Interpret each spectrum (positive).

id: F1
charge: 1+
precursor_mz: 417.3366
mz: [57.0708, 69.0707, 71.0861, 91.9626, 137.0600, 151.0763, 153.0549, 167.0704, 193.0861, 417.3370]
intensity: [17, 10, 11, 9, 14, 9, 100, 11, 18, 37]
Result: The ion is C27H45O3+. Retention time: 7.3 min.
Assigned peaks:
m/z 57.0708 C4H9+
m/z 69.0707 C5H9+
m/z 71.0861 C5H11+
m/z 137.0600 C8H9O2+
m/z 151.0763 C9H11O2+
m/z 153.0549 C8H9O3+
m/z 167.0704 C9H11O3+
m/z 193.0861 C11H13O3+
m/z 417.3370 C27H45O3+ precursor

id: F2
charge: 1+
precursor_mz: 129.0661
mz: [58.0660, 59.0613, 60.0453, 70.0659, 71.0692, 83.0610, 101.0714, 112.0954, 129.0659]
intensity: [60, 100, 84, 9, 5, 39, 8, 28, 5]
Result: The ion is C5H9N2O2+. Retention time: 7.4 min.
Assigned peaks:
m/z 58.0660 C3H8N+ (C2HNO2 lost)
m/z 59.0613 C2H7N2+ (C3H2O2 lost)
m/z 60.0453 C2H6NO+ (C3H3NO lost)
m/z 70.0659 C4H8N+ (CHNO2 lost)
m/z 83.0610 C4H7N2+ (CH2O2 lost)
m/z 101.0714 C4H9N2O+ (CO lost)
m/z 129.0659 C5H9N2O2+ precursor

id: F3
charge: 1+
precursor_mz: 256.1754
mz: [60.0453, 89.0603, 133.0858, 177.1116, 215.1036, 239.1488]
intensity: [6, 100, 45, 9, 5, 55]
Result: [M+NH4]+ of C10H22O6: pentaethylene glycol, OCCOCCOCCOCCOCCO. Likely class: Organooxygen compounds. Retention time: 7.9 min.
Possible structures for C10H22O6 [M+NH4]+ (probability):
pentaethylene glycol, OCCOCCOCCOCCOCCO: 91%
not listed: 9%
Assigned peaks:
m/z 89.0603 C4H9O2+
m/z 133.0858 C6H13O3+

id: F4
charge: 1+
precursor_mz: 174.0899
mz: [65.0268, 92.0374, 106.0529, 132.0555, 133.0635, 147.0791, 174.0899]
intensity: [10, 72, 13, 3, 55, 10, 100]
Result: Unassigned. Retention time: 8.2 min.

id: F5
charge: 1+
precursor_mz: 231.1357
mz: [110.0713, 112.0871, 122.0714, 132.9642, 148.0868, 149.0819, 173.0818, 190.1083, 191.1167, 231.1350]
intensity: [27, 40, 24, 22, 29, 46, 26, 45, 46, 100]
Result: The ion is C11H15N6+. This ion alone may not settle the call. Retention time: 8.3 min.
Assigned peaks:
m/z 110.0713 C5H8N3+
m/z 112.0871 C5H10N3+
m/z 122.0714 C6H8N3+
m/z 148.0868 C8H10N3+ (C3H5N3 lost)
m/z 149.0819 C7H9N4+ (C4H6N2 lost)
m/z 191.1167 C9H13N5+•
m/z 231.1350 C11H15N6+ precursor

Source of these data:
Species: Solanum tuberosum
MS platform: Orbitrap
Material: tuber skin (periderm)
Extract: methanol with 1% acetic acid
Tags: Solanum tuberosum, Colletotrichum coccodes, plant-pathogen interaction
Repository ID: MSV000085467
